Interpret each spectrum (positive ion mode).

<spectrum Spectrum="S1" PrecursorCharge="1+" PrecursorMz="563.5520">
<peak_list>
  <ion mz="83.085" rel_int="4" assignment="C6H11+"/>
  <ion mz="95.084" rel_int="4" assignment="C7H11+"/>
  <ion mz="111.116" rel_int="7" assignment="C8H15+"/>
  <ion mz="114.090" rel_int="7" assignment="C6H12NO+"/>
  <ion mz="121.100" rel_int="4" assignment="C9H13+"/>
  <ion mz="125.132" rel_int="4"/>
  <ion mz="128.105" rel_int="4" assignment="C7H14NO+"/>
  <ion mz="135.115" rel_int="8" assignment="C10H15+"/>
  <ion mz="139.111" rel_int="4"/>
  <ion mz="142.121" rel_int="5" assignment="C8H16NO+"/>
  <ion mz="149.133" rel_int="5"/>
  <ion mz="156.136" rel_int="7" assignment="C9H18NO+"/>
  <ion mz="163.147" rel_int="6" assignment="C12H19+"/>
  <ion mz="247.241" rel_int="15" assignment="C18H31+"/>
  <ion mz="265.250" rel_int="20" assignment="C18H33O+"/>
  <ion mz="282.278" rel_int="100" assignment="C18H36NO+"/>
  <ion mz="283.280" rel_int="17"/>
  <ion mz="310.311" rel_int="13" assignment="C20H40NO+"/>
</peak_list>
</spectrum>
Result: The ion is C36H71N2O2+. Class: Fatty Acyls. Confidence 1.00. RT 509 s.

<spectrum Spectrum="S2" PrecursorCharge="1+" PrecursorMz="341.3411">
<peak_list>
  <ion mz="67.055" rel_int="6" assignment="C5H7+"/>
  <ion mz="69.071" rel_int="7"/>
  <ion mz="71.086" rel_int="18" assignment="C5H11+"/>
  <ion mz="79.054" rel_int="6" assignment="C6H7+"/>
  <ion mz="81.070" rel_int="42" assignment="C6H9+"/>
  <ion mz="83.086" rel_int="29" assignment="C6H11+"/>
  <ion mz="85.101" rel_int="35" assignment="C6H13+"/>
  <ion mz="95.085" rel_int="100" assignment="C7H11+"/>
  <ion mz="96.088" rel_int="6"/>
  <ion mz="97.101" rel_int="25" assignment="C7H13+"/>
  <ion mz="109.100" rel_int="80" assignment="C8H13+"/>
  <ion mz="111.113" rel_int="6"/>
  <ion mz="123.116" rel_int="24" assignment="C9H15+"/>
  <ion mz="137.132" rel_int="10" assignment="C10H17+"/>
  <ion mz="221.225" rel_int="8"/>
  <ion mz="239.236" rel_int="24" assignment="C16H31O+"/>
  <ion mz="267.264" rel_int="6" assignment="C18H35O+ (C4H10O lost)"/>
  <ion mz="323.331" rel_int="19" assignment="C22H43O+ (H2O lost)"/>
</peak_list>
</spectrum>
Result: Likely formula C22H44O2 ([M+H]+, ion C22H45O2+). Confidence 0.92. RT 576 s.

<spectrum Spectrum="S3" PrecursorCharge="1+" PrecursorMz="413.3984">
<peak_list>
  <ion mz="81.070" rel_int="53" assignment="C6H9+"/>
  <ion mz="83.086" rel_int="52" assignment="C6H11+"/>
  <ion mz="93.069" rel_int="38" assignment="C7H9+"/>
  <ion mz="95.085" rel_int="99" assignment="C7H11+"/>
  <ion mz="97.100" rel_int="47" assignment="C7H13+"/>
  <ion mz="107.085" rel_int="42" assignment="C8H11+"/>
  <ion mz="109.101" rel_int="72" assignment="C8H13+"/>
  <ion mz="121.101" rel_int="59" assignment="C9H13+"/>
  <ion mz="123.116" rel_int="40" assignment="C9H15+"/>
  <ion mz="135.115" rel_int="56" assignment="C10H15+"/>
  <ion mz="137.131" rel_int="38" assignment="C10H17+"/>
  <ion mz="149.131" rel_int="92" assignment="C11H17+"/>
  <ion mz="167.141" rel_int="27" assignment="C11H19O+"/>
  <ion mz="219.210" rel_int="35" assignment="C16H27+"/>
  <ion mz="237.219" rel_int="33"/>
  <ion mz="359.366" rel_int="59" assignment="C26H47+ (3 H2O lost)"/>
  <ion mz="377.378" rel_int="100" assignment="C26H49O+ (2 H2O lost)"/>
  <ion mz="395.387" rel_int="44" assignment="C26H51O2+ (H2O lost)"/>
</peak_list>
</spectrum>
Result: Likely formula C26H52O3 ([M+H]+, ion C26H53O3+). Class: Fatty Acyls. Confidence 0.85. RT 527 s.

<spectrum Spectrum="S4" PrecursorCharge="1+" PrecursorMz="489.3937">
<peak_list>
  <ion mz="95.085" rel_int="5" assignment="C7H11+"/>
  <ion mz="97.101" rel_int="4"/>
  <ion mz="105.033" rel_int="100" assignment="C7H5O+"/>
  <ion mz="106.036" rel_int="8"/>
  <ion mz="109.100" rel_int="6" assignment="C8H13+"/>
  <ion mz="111.115" rel_int="3"/>
  <ion mz="121.100" rel_int="7" assignment="C9H13+"/>
  <ion mz="123.042" rel_int="11" assignment="C7H7O2+"/>
  <ion mz="123.116" rel_int="5" assignment="C9H15+"/>
  <ion mz="135.114" rel_int="7" assignment="C10H15+"/>
  <ion mz="137.131" rel_int="4"/>
  <ion mz="139.110" rel_int="3"/>
  <ion mz="149.132" rel_int="4" assignment="C11H17+"/>
  <ion mz="237.220" rel_int="4"/>
  <ion mz="331.334" rel_int="5" assignment="C24H43+"/>
  <ion mz="349.346" rel_int="19" assignment="C24H45O+"/>
  <ion mz="350.349" rel_int="5"/>
  <ion mz="367.356" rel_int="8" assignment="C24H47O2+"/>
</peak_list>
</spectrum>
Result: Tentative composition C31H53O4+. Confidence 0.88. RT 584 s.

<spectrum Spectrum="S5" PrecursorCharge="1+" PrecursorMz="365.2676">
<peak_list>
  <ion mz="97.064" rel_int="2"/>
  <ion mz="135.115" rel_int="5" assignment="C10H15+"/>
  <ion mz="153.128" rel_int="3"/>
  <ion mz="167.144" rel_int="4"/>
  <ion mz="193.121" rel_int="100" assignment="C12H17O2+"/>
  <ion mz="194.124" rel_int="15"/>
  <ion mz="205.158" rel_int="5" assignment="C14H21O+"/>
  <ion mz="221.154" rel_int="3"/>
  <ion mz="319.265" rel_int="19"/>
  <ion mz="347.257" rel_int="34" assignment="C22H35O3+ (H2O lost)"/>
  <ion mz="348.262" rel_int="7"/>
</peak_list>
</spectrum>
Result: Likely formula C22H36O4 ([M+H]+, ion C22H37O4+). Class: Fatty Acyls. Confidence 0.94. RT 499 s.
Structure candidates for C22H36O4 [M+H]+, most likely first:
- CCCCCc1oc(C(=O)CCCCCCCCCC(=O)O)c(C)c1C (in silico): 19%
- none of these: 81%

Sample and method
Source given for the study: food metagenome
Mass spectrometer: maXis
Run details: material: husk of betel nut; method: dilution 1x
Project: GFOP - subsets - Qemistree
MassIVE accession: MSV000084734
